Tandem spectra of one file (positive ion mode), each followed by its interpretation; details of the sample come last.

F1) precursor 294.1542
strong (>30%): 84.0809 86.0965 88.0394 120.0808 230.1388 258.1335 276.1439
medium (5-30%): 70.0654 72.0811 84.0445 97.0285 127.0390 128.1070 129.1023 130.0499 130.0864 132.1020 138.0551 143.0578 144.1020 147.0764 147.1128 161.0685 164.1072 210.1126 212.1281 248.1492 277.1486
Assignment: Likely formula C12H23NO7 ([M+H]+, ion C12H24NO7+). It comes off at 23 s.
Chance of each structure for C12H23NO7 [M+H]+: 0.07 CC(C)CC(NC(C=O)C(O)C(O)C(O)CO)C(=O)O; 0.06 CC(C)CC(NCC(=O)C(O)C(O)C(O)CO)C(=O)O; 0.87 none of these
Peak formulas, by exact mass: 70.0654: C4H8N+; 72.0811: C4H10N+; 84.0445: C4H6NO+; 84.0809: C5H10N+; 86.0965: C5H12N+; 88.0394: C3H6NO2+; 97.0285: C5H5O2+; 120.0808: C8H10N+; 127.0390: C6H7O3+; 128.1070: C7H14NO+; 130.0499: C5H8NO3+; 130.0864: C6H12NO2+; 132.1020: C6H14NO2+; 138.0551: C7H8NO2+; 144.1020: C7H14NO2+; 164.1072: C10H14NO+; 210.1126: C11H16NO3+ (loss of CH8O4); 212.1281: C11H18NO3+ (loss of CH6O4); 230.1388: C11H20NO4+ (loss of CH2O2 + H2O); 248.1492: C11H22NO5+ (loss of CH2O2); 258.1335: C12H20NO5+ (loss of 2 H2O); 276.1439: C12H22NO6+ (loss of H2O)

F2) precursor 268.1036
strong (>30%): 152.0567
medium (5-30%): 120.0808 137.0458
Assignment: Likely formula C10H13N5O4 ([M+H]+, ion C10H14N5O4+). It comes off at 24 s.
Chance of each structure for C10H13N5O4 [M+H]+: 0.35 2'-Deoxyguanosine, N=c1nc(O)c2ncn(C3CC(O)C(CO)O3)c2[nH]1; 0.65 none of these
Peak formulas, by exact mass: 120.0808: C8H10N+; 137.0458: C5H5N4O+; 152.0567: C5H6N5O+

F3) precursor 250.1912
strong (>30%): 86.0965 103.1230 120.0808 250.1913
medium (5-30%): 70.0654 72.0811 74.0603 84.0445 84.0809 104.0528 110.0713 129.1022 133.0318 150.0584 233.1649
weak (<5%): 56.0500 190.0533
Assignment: Likely formula C14H23N3O ([M+H]+, ion C14H24N3O+). It comes off at 25 s.
Chance of each structure for C14H23N3O [M+H]+: 0.22 2-amino-N-(5-aminopentyl)-3-phenylpropanamide, NCCCCCNC(=O)C(N)Cc1ccccc1 (in silico); 0.78 none of these
Peak formulas, by exact mass: 56.0500: C3H6N+; 70.0654: C4H8N+; 72.0811: C4H10N+; 74.0603: C3H8NO+; 84.0445: C4H6NO+; 84.0809: C5H10N+; 86.0965: C5H12N+; 103.1230: C5H15N2+; 110.0713: C5H8N3+; 120.0808: C8H10N+; 129.1022: C6H13N2O+; 233.1649: C14H21N2O+ (loss of NH3); 250.1913: C14H24N3O+ (precursor)

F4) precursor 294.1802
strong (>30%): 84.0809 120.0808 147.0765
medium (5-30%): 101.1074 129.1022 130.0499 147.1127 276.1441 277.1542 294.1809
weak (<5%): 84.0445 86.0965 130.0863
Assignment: Composition C15H24N3O3+; not identified further. It comes off at 25 s.
Peak formulas, by exact mass: 84.0445: C4H6NO+; 84.0809: C5H10N+; 86.0965: C5H12N+; 101.1074: C5H13N2+; 120.0808: C8H10N+; 129.1022: C6H13N2O+; 130.0499: C5H8NO3+; 130.0863: C6H12NO2+; 147.0765: C5H11N2O3+; 147.1127: C6H15N2O2+; 277.1542: C15H21N2O3+ (loss of NH3); 294.1809: C15H24N3O3+ (precursor)

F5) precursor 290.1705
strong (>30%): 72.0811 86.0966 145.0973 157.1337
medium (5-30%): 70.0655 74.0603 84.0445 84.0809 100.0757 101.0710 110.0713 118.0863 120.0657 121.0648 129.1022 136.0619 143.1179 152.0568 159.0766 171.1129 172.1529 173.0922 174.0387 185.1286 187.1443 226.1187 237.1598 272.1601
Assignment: Likely formula C12H23N3O5 ([M+H]+, ion C12H24N3O5+). It comes off at 26 s.
Chance of each structure for C12H23N3O5 [M+H]+: 0.15 Leu-Ala-Ser, CC(C)CC(N)C(=O)NC(C)C(=O)NC(CO)C(=O)O; 0.85 none of these
Peak formulas, by exact mass: 70.0655: C4H8N+; 72.0811: C4H10N+; 74.0603: C3H8NO+; 84.0445: C4H6NO+; 84.0809: C5H10N+; 86.0966: C5H12N+; 100.0757: C5H10NO+; 101.0710: C4H9N2O+; 110.0713: C5H8N3+; 118.0863: C5H12NO2+; 120.0657: C4H10NO3+; 121.0648: C8H9O+; 129.1022: C6H13N2O+; 143.1179: C7H15N2O+; 145.0973: C6H13N2O2+; 157.1337: C8H17N2O+; 159.0766: C6H11N2O3+; 171.1129: C8H15N2O2+; 173.0922: C7H13N2O3+; 174.0387: C6H8NO5+; 185.1286: C9H17N2O2+; 187.1443: C9H19N2O2+; 226.1187: C10H16N3O3+ (loss of C2H8O2); 272.1601: C12H22N3O4+ (loss of H2O)

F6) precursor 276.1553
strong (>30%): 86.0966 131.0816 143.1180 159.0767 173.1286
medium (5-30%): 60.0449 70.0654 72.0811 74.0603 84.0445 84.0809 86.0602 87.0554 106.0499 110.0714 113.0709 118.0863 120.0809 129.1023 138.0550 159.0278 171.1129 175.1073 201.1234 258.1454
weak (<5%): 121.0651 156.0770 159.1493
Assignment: Likely formula C11H21N3O5 ([M+H]+, ion C11H22N3O5+). It comes off at 26 s.
Chance of each structure for C11H21N3O5 [M+H]+: 0.15 Gly-Leu-Ser, CC(C)CC(NC(=O)CN)C(=O)NC(CO)C(=O)O; 0.85 none of these
Peak formulas, by exact mass: 60.0449: C2H6NO+; 70.0654: C4H8N+; 72.0811: C4H10N+; 74.0603: C3H8NO+; 84.0445: C4H6NO+; 84.0809: C5H10N+; 86.0602: C4H8NO+; 86.0966: C5H12N+; 87.0554: C3H7N2O+; 106.0499: C3H8NO3+; 110.0714: C5H8N3+; 113.0709: C5H9N2O+; 118.0863: C5H12NO2+; 120.0809: C8H10N+; 121.0651: C8H9O+; 129.1023: C6H13N2O+; 131.0816: C5H11N2O2+; 138.0550: C7H8NO2+; 143.1180: C7H15N2O+; 156.0770: C6H10N3O2+; 159.0278: C4H5N3O4+•; 159.0767: C6H11N2O3+; 159.1493: C8H19N2O+; 171.1129: C8H15N2O2+; 173.1286: C8H17N2O2+; 175.1073: C7H15N2O3+; 201.1234: C9H17N2O3+ (loss of C2H5NO2); 258.1454: C11H20N3O4+ (loss of H2O)

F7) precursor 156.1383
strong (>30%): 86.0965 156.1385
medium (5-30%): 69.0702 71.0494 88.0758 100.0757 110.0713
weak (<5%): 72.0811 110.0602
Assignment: Composition C9H18NO+; not identified further. It comes off at 28 s.
Chance of each structure: 0.31 N-pent-4-enylbutanamide, C=CCCCNC(=O)CCC as [M+H]+; 0.08 N-(4-hydroxypentyl)butanamide, CCCC(=O)NCCCC(C)O as [M+H-H2O]+; 0.61 none of these
Peak formulas, by exact mass: 69.0702: C5H9+ (loss of C4H9NO); 71.0494: C4H7O+ (loss of C5H11N); 72.0811: C4H10N+ (loss of C5H8O); 86.0965: C5H12N+ (loss of C4H6O); 88.0758: C4H10NO+ (loss of C5H8); 100.0757: C5H10NO+ (loss of C4H8); 156.1385: C9H18NO+ (precursor)

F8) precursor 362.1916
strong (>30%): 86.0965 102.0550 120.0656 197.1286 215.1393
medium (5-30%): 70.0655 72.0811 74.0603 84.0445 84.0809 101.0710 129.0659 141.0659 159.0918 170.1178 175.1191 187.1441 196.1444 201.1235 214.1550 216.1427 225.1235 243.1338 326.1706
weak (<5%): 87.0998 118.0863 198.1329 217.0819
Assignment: Likely formula C15H27N3O7 ([M+H]+, ion C15H28N3O7+). Class: Polypeptides. It comes off at 29 s.
Chance of each structure for C15H27N3O7 [M+H]+: 0.24 Ile-Glu-Thr, CCC(C)C(N)C(=O)NC(CCC(=O)O)C(=O)NC(C(=O)O)C(C)O; 0.05 Leu-Glu-Thr, CC(C)CC(N)C(=O)NC(CCC(=O)O)C(=O)NC(C(=O)O)C(C)O; 0.71 none of these
Peak formulas, by exact mass: 70.0655: C4H8N+; 72.0811: C4H10N+; 74.0603: C3H8NO+; 84.0445: C4H6NO+; 84.0809: C5H10N+; 86.0965: C5H12N+; 101.0710: C4H9N2O+; 102.0550: C4H8NO2+; 118.0863: C5H12NO2+; 120.0656: C4H10NO3+; 129.0659: C5H9N2O2+; 141.0659: C6H9N2O2+; 159.0918: C10H11N2+; 170.1178: C9H16NO2+; 187.1441: C9H19N2O2+; 196.1444: C10H18N3O+; 197.1286: C10H17N2O2+; 201.1235: C9H17N2O3+; 214.1550: C10H20N3O2+; 215.1393: C10H19N2O3+; 217.0819: C8H13N2O5+; 225.1235: C11H17N2O3+; 243.1338: C11H19N2O4+; 326.1706: C15H24N3O5+ (loss of 2 H2O)

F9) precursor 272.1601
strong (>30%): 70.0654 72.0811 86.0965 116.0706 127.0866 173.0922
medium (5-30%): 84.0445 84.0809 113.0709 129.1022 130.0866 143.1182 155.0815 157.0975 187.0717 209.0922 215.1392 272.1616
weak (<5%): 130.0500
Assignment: Likely formula C12H21N3O4 ([M+H]+, ion C12H22N3O4+). It comes off at 31 s.
Chance of each structure for C12H21N3O4 [M+H]+: 0.18 Val-Gly-Pro, CC(C)C(N)C(=O)NCC(=O)N1CCCC1C(=O)O; 0.07 Gly-Val-Pro, CC(C)C(NC(=O)CN)C(=O)N1CCCC1C(=O)O; 0.75 none of these
Peak formulas, by exact mass: 70.0654: C4H8N+; 72.0811: C4H10N+; 84.0445: C4H6NO+; 84.0809: C5H10N+; 86.0965: C5H12N+; 113.0709: C5H9N2O+; 116.0706: C5H10NO2+; 127.0866: C6H11N2O+; 129.1022: C6H13N2O+; 130.0500: C5H8NO3+; 130.0866: C6H12NO2+; 143.1182: C7H15N2O+; 155.0815: C7H11N2O2+; 157.0975: C7H13N2O2+; 173.0922: C7H13N2O3+ (loss of C5H9NO); 187.0717: C7H11N2O4+ (loss of C5H11N); 209.0922: C10H13N2O3+ (loss of C2H9NO); 215.1392: C10H19N2O3+ (loss of C2H3NO); 272.1616: C12H22N3O4+ (precursor)

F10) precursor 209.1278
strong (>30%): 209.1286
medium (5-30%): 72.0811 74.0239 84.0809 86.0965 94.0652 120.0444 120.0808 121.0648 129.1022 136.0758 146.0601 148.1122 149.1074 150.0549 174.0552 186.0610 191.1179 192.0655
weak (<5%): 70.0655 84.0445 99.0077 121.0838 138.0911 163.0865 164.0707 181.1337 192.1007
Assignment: Tentative composition C11H17N2O2+. It comes off at 31 s.
Peak formulas, by exact mass: 70.0655: C4H8N+; 72.0811: C4H10N+; 74.0239: C2H4NO2+; 84.0445: C4H6NO+; 84.0809: C5H10N+; 86.0965: C5H12N+; 94.0652: C6H8N+; 120.0444: C7H6NO+ (loss of C4H11NO); 120.0808: C8H10N+ (loss of C3H7NO2); 121.0648: C8H9O+ (loss of C3H8N2O); 129.1022: C6H13N2O+ (loss of C5H4O); 136.0758: C8H10NO+ (loss of C3H7NO); 138.0911: C8H12NO+ (loss of C3H5NO); 146.0601: C9H8NO+ (loss of C2H9NO); 148.1122: C10H14N+ (loss of CH3NO2); 149.1074: C9H13N2+ (loss of C2H4O2); 150.0549: C8H8NO2+ (loss of C3H9N); 163.0865: C9H11N2O+ (loss of C2H6O); 164.0707: C9H10NO2+ (loss of C2H7N); 181.1337: C10H17N2O+ (loss of CO); 191.1179: C11H15N2O+ (loss of H2O); 209.1286: C11H17N2O2+ (precursor)

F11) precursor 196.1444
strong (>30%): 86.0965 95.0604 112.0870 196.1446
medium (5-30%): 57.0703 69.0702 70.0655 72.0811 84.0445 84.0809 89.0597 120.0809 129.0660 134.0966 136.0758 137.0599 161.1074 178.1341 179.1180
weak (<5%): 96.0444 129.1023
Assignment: Likely formula C10H17N3O ([M+H]+, ion C10H18N3O+). Class: Fatty Acyls. It comes off at 34 s.
Peak formulas, by exact mass: 57.0703: C4H9+; 69.0702: C5H9+; 70.0655: C4H8N+; 72.0811: C4H10N+; 84.0445: C4H6NO+; 84.0809: C5H10N+; 86.0965: C5H12N+; 95.0604: C5H7N2+; 96.0444: C5H6NO+; 112.0870: C5H10N3+ (loss of C5H8O); 120.0809: C8H10N+ (loss of C2H8N2O); 129.1023: C6H13N2O+ (loss of C4H5N); 134.0966: C9H12N+ (loss of CH6N2O); 136.0758: C8H10NO+ (loss of C2H8N2); 161.1074: C10H13N2+ (loss of H2O + NH3); 178.1341: C10H16N3+ (loss of H2O); 179.1180: C10H15N2O+ (loss of NH3); 196.1446: C10H18N3O+ (precursor)

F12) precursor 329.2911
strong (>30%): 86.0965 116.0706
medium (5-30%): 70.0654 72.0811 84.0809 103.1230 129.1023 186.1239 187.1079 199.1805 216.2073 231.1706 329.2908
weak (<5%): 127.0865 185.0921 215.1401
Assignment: Likely formula C17H36N4O2 ([M+H]+, ion C17H37N4O2+). It comes off at 34 s.
Peak formulas, by exact mass: 70.0654: C4H8N+; 72.0811: C4H10N+; 84.0809: C5H10N+; 86.0965: C5H12N+; 103.1230: C5H15N2+; 116.0706: C5H10NO2+; 127.0865: C6H11N2O+; 129.1023: C6H13N2O+; 186.1239: C8H16N3O2+; 199.1805: C11H23N2O+; 216.2073: C11H26N3O+; 329.2908: C17H37N4O2+ (precursor)

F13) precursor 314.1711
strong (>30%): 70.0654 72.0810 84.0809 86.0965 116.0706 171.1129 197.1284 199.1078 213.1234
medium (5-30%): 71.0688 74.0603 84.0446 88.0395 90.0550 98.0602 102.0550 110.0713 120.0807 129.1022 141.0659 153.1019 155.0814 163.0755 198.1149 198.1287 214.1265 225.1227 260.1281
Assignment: Tentative composition C14H24N3O5+. It comes off at 34 s.
Peak formulas, by exact mass: 70.0654: C4H8N+; 72.0810: C4H10N+; 74.0603: C3H8NO+; 84.0446: C4H6NO+; 84.0809: C5H10N+; 86.0965: C5H12N+; 88.0395: C3H6NO2+; 90.0550: C3H8NO2+; 98.0602: C5H8NO+; 102.0550: C4H8NO2+; 110.0713: C5H8N3+; 116.0706: C5H10NO2+; 120.0807: C8H10N+; 129.1022: C6H13N2O+; 141.0659: C6H9N2O2+; 153.1019: C8H13N2O+; 155.0814: C7H11N2O2+; 163.0755: C10H11O2+; 171.1129: C8H15N2O2+; 197.1284: C10H17N2O2+; 199.1078: C9H15N2O3+; 213.1234: C10H17N2O3+; 225.1227: C11H17N2O3+ (loss of C3H7NO2)

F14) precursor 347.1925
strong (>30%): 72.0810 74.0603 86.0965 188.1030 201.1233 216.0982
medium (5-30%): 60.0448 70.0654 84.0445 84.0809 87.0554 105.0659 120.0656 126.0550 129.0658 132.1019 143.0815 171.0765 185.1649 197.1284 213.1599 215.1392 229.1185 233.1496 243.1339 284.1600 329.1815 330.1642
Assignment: Likely formula C14H26N4O6 ([M+H]+, ion C14H27N4O6+). It comes off at 35 s.
Chance of each structure for C14H26N4O6 [M+H]+: 0.10 Ser-Gln-Ile, CCC(C)C(NC(=O)C(CCC(N)=O)NC(=O)C(N)CO)C(=O)O; 0.07 Ser-Gln-Leu, CC(C)CC(NC(=O)C(CCC(N)=O)NC(=O)C(N)CO)C(=O)O; 0.83 none of these
Peak formulas, by exact mass: 60.0448: C2H6NO+; 70.0654: C4H8N+; 72.0810: C4H10N+; 74.0603: C3H8NO+; 84.0445: C4H6NO+; 84.0809: C5H10N+; 86.0965: C5H12N+; 87.0554: C3H7N2O+; 105.0659: C3H9N2O2+; 120.0656: C4H10NO3+; 126.0550: C6H8NO2+; 129.0658: C5H9N2O2+; 132.1019: C6H14NO2+; 143.0815: C6H11N2O2+; 171.0765: C7H11N2O3+; 185.1649: C10H21N2O+; 188.1030: C7H14N3O3+; 197.1284: C10H17N2O2+; 201.1233: C9H17N2O3+; 213.1599: C11H21N2O2+; 215.1392: C10H19N2O3+; 216.0982: C8H14N3O4+; 229.1185: C10H17N2O4+; 233.1496: C10H21N2O4+; 243.1339: C11H19N2O4+; 284.1600: C13H22N3O4+ (loss of CH5NO2); 329.1815: C14H25N4O5+ (loss of H2O)

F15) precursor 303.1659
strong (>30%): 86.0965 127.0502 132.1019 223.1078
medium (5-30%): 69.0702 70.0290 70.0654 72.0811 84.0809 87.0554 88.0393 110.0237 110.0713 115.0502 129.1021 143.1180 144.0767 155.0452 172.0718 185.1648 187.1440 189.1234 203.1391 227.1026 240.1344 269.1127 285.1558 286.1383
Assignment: Likely formula C12H22N4O5 ([M+H]+, ion C12H23N4O5+). It comes off at 35 s.
Chance of each structure for C12H22N4O5 [M+H]+: 0.11 Asn-Gly-Ile, CCC(C)C(NC(=O)CNC(=O)C(N)CC(N)=O)C(=O)O; 0.06 Asn-Gly-Leu, CC(C)CC(NC(=O)CNC(=O)C(N)CC(N)=O)C(=O)O; 0.83 none of these
Peak formulas, by exact mass: 69.0702: C5H9+; 70.0290: C3H4NO+; 70.0654: C4H8N+; 72.0811: C4H10N+; 84.0809: C5H10N+; 86.0965: C5H12N+; 87.0554: C3H7N2O+; 88.0393: C3H6NO2+; 110.0237: C5H4NO2+; 110.0713: C5H8N3+; 115.0502: C4H7N2O2+; 127.0502: C5H7N2O2+; 129.1021: C6H13N2O+; 132.1019: C6H14NO2+; 143.1180: C7H15N2O+; 144.0767: C5H10N3O2+; 155.0452: C6H7N2O3+; 172.0718: C6H10N3O3+; 185.1648: C10H21N2O+; 187.1440: C9H19N2O2+; 189.1234: C8H17N2O3+; 203.1391: C9H19N2O3+; 223.1078: C11H15N2O3+ (loss of CH8N2O2); 227.1026: C10H15N2O4+ (loss of C2H8N2O); 240.1344: C11H18N3O3+ (loss of CH5NO2); 285.1558: C12H21N4O4+ (loss of H2O)

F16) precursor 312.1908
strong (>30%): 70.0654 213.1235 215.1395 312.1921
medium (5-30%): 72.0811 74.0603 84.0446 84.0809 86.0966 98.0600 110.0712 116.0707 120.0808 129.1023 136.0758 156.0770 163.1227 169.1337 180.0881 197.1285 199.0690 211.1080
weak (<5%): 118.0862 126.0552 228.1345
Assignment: [M+H]+ of C15H25N3O4. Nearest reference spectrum Val-pro-pro, CC(C)C(N)C(=O)N1CCCC1C(=O)N1CCCC1C(=O)O; the fit is partial, so an isomer is as likely. It comes off at 37 s.
Peak formulas, by exact mass: 70.0654: C4H8N+; 72.0811: C4H10N+; 116.0707: C5H10NO2+; 169.1337: C9H17N2O+; 197.1285: C10H17N2O2+; 213.1235: C10H17N2O3+ (loss of C5H9NO); 312.1921: C15H26N3O4+ (precursor)

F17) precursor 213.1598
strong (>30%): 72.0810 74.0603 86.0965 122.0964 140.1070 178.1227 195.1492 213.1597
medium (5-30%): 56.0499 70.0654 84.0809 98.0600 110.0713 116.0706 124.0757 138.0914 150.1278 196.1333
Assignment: Composition C11H21N2O2+; not identified further. It comes off at 37 s.
Peak formulas, by exact mass: 56.0499: C3H6N+; 70.0654: C4H8N+; 72.0810: C4H10N+; 74.0603: C3H8NO+; 84.0809: C5H10N+; 86.0965: C5H12N+; 98.0600: C5H8NO+; 116.0706: C5H10NO2+ (loss of C6H11N); 122.0964: C8H12N+ (loss of C3H9NO2); 124.0757: C7H10NO+ (loss of C4H11NO); 138.0914: C8H12NO+ (loss of C3H9NO); 140.1070: C8H14NO+ (loss of C3H7NO); 150.1278: C10H16N+ (loss of CH5NO2); 178.1227: C11H16NO+ (loss of H2O + NH3); 195.1492: C11H19N2O+ (loss of H2O); 196.1333: C11H18NO2+ (loss of NH3); 213.1597: C11H21N2O2+ (precursor)

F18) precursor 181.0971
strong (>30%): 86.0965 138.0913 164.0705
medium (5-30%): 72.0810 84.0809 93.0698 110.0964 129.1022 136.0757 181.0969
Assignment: Composition C9H13N2O2+; not identified further. It comes off at 38 s.
Peak formulas, by exact mass: 72.0810: C4H10N+; 84.0809: C5H10N+ (loss of C4H3NO2); 93.0698: C7H9+ (loss of C2H4N2O2); 110.0964: C7H12N+ (loss of C2HNO2); 136.0757: C8H10NO+ (loss of CH3NO); 138.0913: C8H12NO+ (loss of HNCO); 164.0705: C9H10NO2+ (loss of NH3); 181.0969: C9H13N2O2+ (precursor)

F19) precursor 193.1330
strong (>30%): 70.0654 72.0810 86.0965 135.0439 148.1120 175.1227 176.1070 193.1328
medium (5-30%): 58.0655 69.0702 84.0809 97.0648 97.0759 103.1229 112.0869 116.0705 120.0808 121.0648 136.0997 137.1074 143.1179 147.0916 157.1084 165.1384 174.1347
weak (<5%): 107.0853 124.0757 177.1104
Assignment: Composition C11H17N2O+; not identified further. It comes off at 39 s.
Peak formulas, by exact mass: 58.0655: C3H8N+; 69.0702: C5H9+; 70.0654: C4H8N+; 72.0810: C4H10N+; 84.0809: C5H10N+; 86.0965: C5H12N+; 97.0648: C6H9O+ (loss of C5H8N2); 97.0759: C5H9N2+ (loss of C6H8O); 107.0853: C8H11+ (loss of C3H6N2O); 120.0808: C8H10N+ (loss of C3H7NO); 121.0648: C8H9O+ (loss of C3H8N2); 124.0757: C7H10NO+ (loss of C4H7N); 137.1074: C8H13N2+ (loss of C3H4O); 143.1179: C7H15N2O+ (loss of C4H2); 147.0916: C9H11N2+ (loss of C2H6O); 148.1120: C10H14N+ (loss of CH3NO); 165.1384: C10H17N2+ (loss of CO); 175.1227: C11H15N2+ (loss of H2O); 176.1070: C11H14NO+ (loss of NH3); 193.1328: C11H17N2O+ (precursor)

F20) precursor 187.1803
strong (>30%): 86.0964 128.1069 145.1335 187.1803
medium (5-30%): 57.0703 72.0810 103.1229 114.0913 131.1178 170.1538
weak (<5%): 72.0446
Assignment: Composition C10H23N2O+; not identified further. It comes off at 40 s.
Peak formulas, by exact mass: 57.0703: C4H9+; 72.0446: C3H6NO+; 72.0810: C4H10N+; 86.0964: C5H12N+; 103.1229: C5H15N2+ (loss of C5H8O); 114.0913: C6H12NO+ (loss of C4H11N); 128.1069: C7H14NO+ (loss of C3H9N); 131.1178: C6H15N2O+ (loss of C4H8); 145.1335: C7H17N2O+ (loss of C3H6); 170.1538: C10H20NO+ (loss of NH3); 187.1803: C10H23N2O+ (precursor)

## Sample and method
Sample origin: Homo sapiens
Instrument: Q Exactive
Preparation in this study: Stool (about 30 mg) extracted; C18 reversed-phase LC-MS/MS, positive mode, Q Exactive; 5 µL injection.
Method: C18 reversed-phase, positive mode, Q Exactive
Clinical group: inflammatory bowel disease
Material: feces
Dataset: SEED - Hyperbaric
